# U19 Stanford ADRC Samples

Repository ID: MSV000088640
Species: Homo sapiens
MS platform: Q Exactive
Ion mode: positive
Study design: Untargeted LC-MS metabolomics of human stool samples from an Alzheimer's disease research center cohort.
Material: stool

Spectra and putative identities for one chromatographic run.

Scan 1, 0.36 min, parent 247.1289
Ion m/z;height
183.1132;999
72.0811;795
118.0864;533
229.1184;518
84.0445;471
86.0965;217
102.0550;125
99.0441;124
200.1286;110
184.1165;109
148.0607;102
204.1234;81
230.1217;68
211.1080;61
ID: Likely formula C10H18N2O5 ([M+H]+, ion C10H19N2O5+). Estimated probability 1.00.
Fragment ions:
  229.1184 C10H17N2O4+ (loss of H2O)
  211.1080 C10H15N2O3+ (loss of 2 H2O)
  204.1234 C9H18NO4+ (loss of HNCO)
  183.1132 C9H15N2O2+ (loss of CH2O2 + H2O)
  148.0607 C5H10NO4+ (loss of C5H9NO)
  118.0864 C5H12NO2+
  102.0550 C4H8NO2+
  99.0441 C5H7O2+
  86.0965 C5H12N+
  84.0445 C4H6NO+
  72.0811 C4H10N+
Structure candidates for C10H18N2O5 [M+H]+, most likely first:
  0.49 H-glu-val-oh, CC(C)C(NC(=O)C(N)CCC(=O)O)C(=O)O
  0.09 gamma-glutamylvaline, CC(C)C(NC(=O)CCC(N)C(=O)O)C(=O)O
  0.42 none of these

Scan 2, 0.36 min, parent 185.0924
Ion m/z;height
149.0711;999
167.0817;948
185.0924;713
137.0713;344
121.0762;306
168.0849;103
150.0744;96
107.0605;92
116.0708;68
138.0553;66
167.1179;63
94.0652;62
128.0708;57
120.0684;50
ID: Likely formula C8H12N2O3 ([M+H]+, ion C8H13N2O3+). Estimated probability 0.82.
Fragment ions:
  185.0924 precursor
  167.0817 C8H11N2O2+ (loss of H2O)
  149.0711 C8H9N2O+ (loss of 2 H2O)
  138.0553 C7H8NO2+ (loss of CH5NO)
  137.0713 C7H9N2O+ (loss of CH4O2)
  128.0708 C6H10NO2+ (loss of C2H3NO)
  121.0762 C7H9N2+ (loss of CH2O2 + H2O)
  116.0708 C5H10NO2+ (loss of C3H3NO)
  107.0605 C6H7N2+ (loss of C2H6O3)
  94.0652 C6H8N+ (loss of C2H5NO3)

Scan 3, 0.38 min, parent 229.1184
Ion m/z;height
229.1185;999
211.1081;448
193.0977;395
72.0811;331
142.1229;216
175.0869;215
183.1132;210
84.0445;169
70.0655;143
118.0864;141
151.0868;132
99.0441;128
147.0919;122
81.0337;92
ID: Composition C10H17N2O4+; not identified further. Estimated probability 0.97. Possibly an in-source product of 1.
Fragment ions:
  229.1185 precursor
  211.1081 C10H15N2O3+ (loss of H2O)
  193.0977 C10H13N2O2+ (loss of 2 H2O)
  183.1132 C9H15N2O2+ (loss of CH2O2)
  175.0869 C10H11N2O+ (loss of 3 H2O)
  151.0868 C8H11N2O+ (loss of C2H6O3)
  147.0919 C9H11N2+ (loss of CH6O4)
  142.1229 C8H16NO+ (loss of C2HNO3)
  118.0864 C5H12NO2+
  99.0441 C5H7O2+
  84.0445 C4H6NO+
  81.0337 C5H5O+
  72.0811 C4H10N+
  70.0655 C4H8N+

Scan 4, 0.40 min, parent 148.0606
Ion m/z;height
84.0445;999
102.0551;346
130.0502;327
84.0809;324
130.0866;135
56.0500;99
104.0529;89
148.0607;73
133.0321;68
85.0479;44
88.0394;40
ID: Composition C5H10NO4+; not identified further. Possibly formed in the source. Estimated probability 1.00.
Fragment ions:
  148.0607 precursor
  130.0502 C5H8NO3+ (loss of H2O)
  102.0551 C4H8NO2+ (loss of CH2O2)
  84.0445 C4H6NO+ (loss of CH2O2 + H2O)
  56.0500 C3H6N+ (loss of C2H4O4)

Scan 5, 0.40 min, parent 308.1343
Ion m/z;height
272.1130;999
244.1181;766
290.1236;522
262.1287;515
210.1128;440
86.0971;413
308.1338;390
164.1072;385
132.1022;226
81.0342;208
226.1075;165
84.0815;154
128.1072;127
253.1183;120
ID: Likely formula C12H21NO8 ([M+H]+, ion C12H22NO8+). Likely class: Carboxylic acids and derivatives. Estimated probability 0.98.
Fragment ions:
  308.1338 precursor
  290.1236 C12H20NO7+ (loss of H2O)
  272.1130 C12H18NO6+ (loss of 2 H2O)
  262.1287 C11H20NO6+ (loss of CH2O2)
  244.1181 C11H18NO5+ (loss of CH2O2 + H2O)
  226.1075 C11H16NO4+ (loss of CH6O4)
  210.1128 C11H16NO3+ (loss of CH6O5)
  164.1072 C10H14NO+
  132.1022 C6H14NO2+
  128.1072 C7H14NO+
  86.0971 C5H12N+
  84.0815 C5H10N+
  81.0342 C5H5O+
Structure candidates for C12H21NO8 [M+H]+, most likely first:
  0.14 CC(C)CC(NC(=O)C1OC(O)C(O)C(O)C1O)C(=O)O (in silico)
  0.03 CCC(C)C(NC(=O)C1OC(O)C(O)C(O)C1O)C(=O)O (in silico)
  0.83 none of these

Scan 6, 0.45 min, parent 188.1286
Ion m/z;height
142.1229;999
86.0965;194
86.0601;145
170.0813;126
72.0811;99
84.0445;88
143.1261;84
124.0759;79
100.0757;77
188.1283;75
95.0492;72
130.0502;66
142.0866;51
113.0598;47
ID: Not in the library, but it fragments like a known compound (CCC=CC(=O)NC(C(=O)O)C(C)C) offset by -12.0000 = -C. Formula C9H17NO3, [M+H]+. The link is tentative.
Fragment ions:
  188.1283 precursor
  142.1229 C8H16NO+ (loss of CH2O2)
  142.0866 C7H12NO2+ (loss of C2H6O)
  124.0759 C7H10NO+ (loss of C2H8O2)
  100.0757 C5H10NO+ (loss of C4H8O2)
  86.0965 C5H12N+
  86.0601 C4H8NO+
  84.0445 C4H6NO+
  72.0811 C4H10N+

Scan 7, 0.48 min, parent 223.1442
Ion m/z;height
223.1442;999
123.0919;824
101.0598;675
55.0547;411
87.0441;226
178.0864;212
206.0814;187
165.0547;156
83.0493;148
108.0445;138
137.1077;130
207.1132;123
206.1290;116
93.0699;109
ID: Composition C12H19N2O2+; not identified further. Estimated probability 0.96.
Fragment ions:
  223.1442 precursor
  207.1132 C11H15N2O2+ (loss of CH4)
  178.0864 C10H12NO2+ (loss of C2H7N)
  137.1077 C8H13N2+ (loss of C4H6O2)
  123.0919 C7H11N2+
  108.0445 C6H6NO+
  101.0598 C5H9O2+
  93.0699 C7H9+
  87.0441 C4H7O2+
  83.0493 C5H7O+
  55.0547 C4H7+

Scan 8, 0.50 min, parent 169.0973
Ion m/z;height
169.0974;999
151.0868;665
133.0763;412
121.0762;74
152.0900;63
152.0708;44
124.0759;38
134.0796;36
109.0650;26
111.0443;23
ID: Composition C8H13N2O2+; not identified further. Estimated probability 1.00.
Fragment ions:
  169.0974 precursor
  152.0708 C8H10NO2+ (loss of NH3)
  151.0868 C8H11N2O+ (loss of H2O)
  133.0763 C8H9N2+ (loss of 2 H2O)
  124.0759 C7H10NO+ (loss of CH3NO)
  121.0762 C7H9N2+ (loss of CH4O2)

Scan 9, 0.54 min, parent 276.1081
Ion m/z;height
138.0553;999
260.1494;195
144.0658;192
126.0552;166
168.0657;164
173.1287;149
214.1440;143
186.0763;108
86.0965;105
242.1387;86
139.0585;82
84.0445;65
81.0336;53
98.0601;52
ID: Composition C11H18NO7+; not identified further. Estimated probability 1.00.
Fragment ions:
  186.0763 C8H12NO4+ (loss of C3H6O3)
  168.0657 C8H10NO3+
  144.0658 C6H10NO3+
  138.0553 C7H8NO2+
  126.0552 C6H8NO2+
  98.0601 C5H8NO+
  86.0965 C5H12N+
  84.0445 C4H6NO+
  81.0336 C5H5O+
Structure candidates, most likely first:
  0.28 N-Acetylmuramic Acid, CC(=O)NC1C(O)OC(CO)C(O)C1OC(C)C(=O)O as [M+H-H2O]+
  0.25 CC(O)=NC1C2OCC(O2)C(O)C1OC(C)C(=O)O as [M+H]+
  0.23 C=CC(=O)N(C(C)=O)C1C(O)OC(CO)C(O)C1O as [M+H]+
  0.24 none of these

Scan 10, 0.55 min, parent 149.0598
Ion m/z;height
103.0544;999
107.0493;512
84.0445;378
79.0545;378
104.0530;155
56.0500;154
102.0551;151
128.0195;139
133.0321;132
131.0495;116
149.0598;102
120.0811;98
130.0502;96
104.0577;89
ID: Likely formula C9H8O2 ([M+H]+, ion C9H9O2+). Estimated probability 0.99.
Fragment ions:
  149.0598 precursor
  131.0495 C9H7O+ (loss of H2O)
  107.0493 C7H7O+ (loss of C2H2O)
  103.0544 C8H7+ (loss of CH2O2)
  79.0545 C6H7+ (loss of C3H2O2)

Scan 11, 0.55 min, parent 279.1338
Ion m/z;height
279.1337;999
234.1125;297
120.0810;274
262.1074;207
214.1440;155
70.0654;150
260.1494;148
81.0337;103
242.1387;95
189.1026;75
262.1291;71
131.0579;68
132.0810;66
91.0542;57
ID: Best ion formula, uncertain: C14H19N2O4+. Estimated probability 0.57.
Fragment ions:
  279.1337 precursor
  262.1074 C14H16NO4+ (loss of NH3)
  234.1125 C13H16NO3+ (loss of CH3NO)
  189.1026 C11H13N2O+ (loss of C3H6O3)
  132.0810 C9H10N+
  120.0810 C8H10N+
  91.0542 C7H7+
  81.0337 C5H5O+
  70.0654 C4H8N+

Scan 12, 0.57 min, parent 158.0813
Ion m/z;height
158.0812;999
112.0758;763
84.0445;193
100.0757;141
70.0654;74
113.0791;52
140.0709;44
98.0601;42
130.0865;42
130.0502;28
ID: Composition C7H12NO3+; not identified further. Estimated probability 1.00.
Fragment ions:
  158.0812 precursor
  140.0709 C7H10NO2+ (loss of H2O)
  130.0865 C6H12NO2+ (loss of CO)
  112.0758 C6H10NO+ (loss of CH2O2)
  100.0757 C5H10NO+ (loss of C2H2O2)
  98.0601 C5H8NO+ (loss of C2H4O2)
  84.0445 C4H6NO+ (loss of C3H6O2)
  70.0654 C4H8N+ (loss of C3H4O3)

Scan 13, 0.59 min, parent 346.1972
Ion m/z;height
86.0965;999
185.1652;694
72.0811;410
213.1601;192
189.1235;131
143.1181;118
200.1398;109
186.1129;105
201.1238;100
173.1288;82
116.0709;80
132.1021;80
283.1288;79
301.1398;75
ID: Likely formula C15H27N3O6 ([M+H]+, ion C15H28N3O6+). Estimated probability 0.96.
Fragment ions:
  301.1398 C13H21N2O6+ (loss of C2H7N)
  283.1288 C13H19N2O5+ (loss of C2H9NO)
  213.1601 C11H21N2O2+
  201.1238 C9H17N2O3+
  200.1398 C9H18N3O2+
  189.1235 C8H17N2O3+
  186.1129 C9H16NO3+
  185.1652 C10H21N2O+
  173.1288 C8H17N2O2+
  143.1181 C7H15N2O+
  132.1021 C6H14NO2+
  116.0709 C5H10NO2+
  86.0965 C5H12N+
  72.0811 C4H10N+
Structure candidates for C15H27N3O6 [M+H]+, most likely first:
  0.07 Val-Leu-Asp, CC(C)CC(NC(=O)C(N)C(C)C)C(=O)NC(CC(=O)O)C(=O)O
  0.04 Val-Ile-Asp, CCC(C)C(NC(=O)C(N)C(C)C)C(=O)NC(CC(=O)O)C(=O)O
  0.89 none of these

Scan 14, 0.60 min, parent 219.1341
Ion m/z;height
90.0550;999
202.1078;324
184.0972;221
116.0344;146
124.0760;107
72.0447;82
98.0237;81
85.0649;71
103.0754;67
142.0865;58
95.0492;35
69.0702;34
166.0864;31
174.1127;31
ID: Likely formula C9H18N2O4 ([M+H]+, ion C9H19N2O4+). Likely class: Carboxylic acids and derivatives. Estimated probability 0.96.
Fragment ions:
  202.1078 C9H16NO4+ (loss of NH3)
  184.0972 C9H14NO3+ (loss of H2O + NH3)
  142.0865 C7H12NO2+ (loss of C2H7NO2)
  124.0760 C7H10NO+ (loss of C2H9NO3)
  116.0344 C4H6NO3+
  103.0754 C5H11O2+
  98.0237 C4H4NO2+
  90.0550 C3H8NO2+
  85.0649 C5H9O+
  72.0447 C3H6NO+
Structure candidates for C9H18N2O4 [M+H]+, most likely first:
  0.47 Pantothenamide, CC(C)(CO)C(O)C(=O)NCCC(N)=O
  0.04 CC(C)(CN)C(O)C(=O)NCCC(=O)O
  0.49 none of these

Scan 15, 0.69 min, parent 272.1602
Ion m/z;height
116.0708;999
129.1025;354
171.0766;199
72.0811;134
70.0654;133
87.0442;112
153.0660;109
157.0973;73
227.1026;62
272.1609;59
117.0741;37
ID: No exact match. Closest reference: Valylproline, CC(C)C(N)C(=O)N1CCCC1C(=O)O ([M+H]+ 215.1390), shifted by +57.0215 (+C2H3NO). Ion C12H22N3O4+, neutral C12H21N3O4. The link is tentative.
Fragment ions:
  272.1609 precursor
  227.1026 C10H15N2O4+ (loss of C2H7N)
  129.1025 C6H13N2O+
  116.0708 C5H10NO2+
  72.0811 C4H10N+
  70.0654 C4H8N+

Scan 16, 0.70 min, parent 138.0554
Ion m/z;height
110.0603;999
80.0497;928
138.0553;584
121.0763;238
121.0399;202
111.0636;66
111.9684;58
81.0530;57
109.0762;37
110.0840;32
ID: Composition C7H8NO2+; not identified further. Estimated probability 0.94.
Fragment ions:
  138.0553 precursor
  110.0603 C6H8NO+ (loss of CO)
  80.0497 C5H6N+ (loss of C2H2O2)

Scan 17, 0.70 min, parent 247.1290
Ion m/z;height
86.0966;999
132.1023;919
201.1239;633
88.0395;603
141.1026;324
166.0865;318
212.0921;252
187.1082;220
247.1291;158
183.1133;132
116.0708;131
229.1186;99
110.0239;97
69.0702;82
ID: Level 2: aspartylleucine | C10H18N2O5 | [M+H]+ | CC(C)CC(NC(=O)C(N)CC(=O)O)C(=O)O Stereochemistry is not determined.
Fragment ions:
  247.1291 precursor
  229.1186 C10H17N2O4+ (loss of H2O)
  212.0921 C10H14NO4+ (loss of H2O + NH3)
  201.1239 C9H17N2O3+ (loss of CH2O2)
  187.1082 C8H15N2O3+ (loss of C2H4O2)
  183.1133 C9H15N2O2+ (loss of CH2O2 + H2O)
  166.0865 C9H12NO2+ (loss of CH7NO3)
  141.1026 C7H13N2O+
  132.1023 C6H14NO2+
  116.0708 C5H10NO2+
  110.0239 C5H4NO2+
  88.0395 C3H6NO2+
  86.0966 C5H12N+
  69.0702 C5H9+

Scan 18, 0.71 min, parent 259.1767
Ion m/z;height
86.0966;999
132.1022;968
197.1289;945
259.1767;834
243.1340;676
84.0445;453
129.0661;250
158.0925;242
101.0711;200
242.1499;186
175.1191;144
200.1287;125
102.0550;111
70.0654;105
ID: Likely formula C11H22N4O3 ([M+H]+, ion C11H23N4O3+). Estimated probability 0.90.
Fragment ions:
  259.1767 precursor
  242.1499 C11H20N3O3+ (loss of NH3)
  200.1287 C10H18NO3+ (loss of CH5N3)
  197.1289 C10H17N2O2+ (loss of CH6N2O)
  175.1191 C6H15N4O2+ (loss of C5H8O)
  158.0925 C6H12N3O2+
  132.1022 C6H14NO2+
  129.0661 C5H9N2O2+
  102.0550 C4H8NO2+
  101.0711 C4H9N2O+
  86.0966 C5H12N+
  84.0445 C4H6NO+
  70.0654 C4H8N+

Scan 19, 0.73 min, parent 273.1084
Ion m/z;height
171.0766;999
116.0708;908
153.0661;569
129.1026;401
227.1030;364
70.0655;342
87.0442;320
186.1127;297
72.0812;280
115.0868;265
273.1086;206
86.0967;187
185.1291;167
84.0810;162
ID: Likely formula C11H16N2O6 ([M+H]+, ion C11H17N2O6+). Estimated probability 0.82.
Fragment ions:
  273.1086 precursor
  227.1030 C10H15N2O4+ (loss of CH2O2)
  186.1127 C9H16NO3+ (loss of C2HNO3)
  185.1291 C9H17N2O2+ (loss of C2O4)
  171.0766 C7H11N2O3+
  153.0661 C7H9N2O2+
  129.1026 C6H13N2O+
  116.0708 C5H10NO2+
  115.0868 C5H11N2O+
  87.0442 C4H7O2+
  86.0967 C5H12N+
  84.0810 C5H10N+
  72.0812 C4H10N+
  70.0655 C4H8N+

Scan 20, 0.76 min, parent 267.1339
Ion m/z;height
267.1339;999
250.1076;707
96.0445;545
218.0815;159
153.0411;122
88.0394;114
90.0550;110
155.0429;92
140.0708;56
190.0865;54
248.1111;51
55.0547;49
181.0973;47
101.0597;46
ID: Composition C13H19N2O4+; not identified further. Estimated probability 0.93.
Fragment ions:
  267.1339 precursor
  250.1076 C13H16NO4+ (loss of NH3)
  218.0815 C12H12NO3+ (loss of CH7NO)
  190.0865 C11H12NO2+ (loss of C2H7NO2)
  181.0973 C9H13N2O2+ (loss of C4H6O2)
  140.0708 C7H10NO2+
  101.0597 C5H9O2+
  96.0445 C5H6NO+
  90.0550 C3H8NO2+
  88.0394 C3H6NO2+
  55.0547 C4H7+
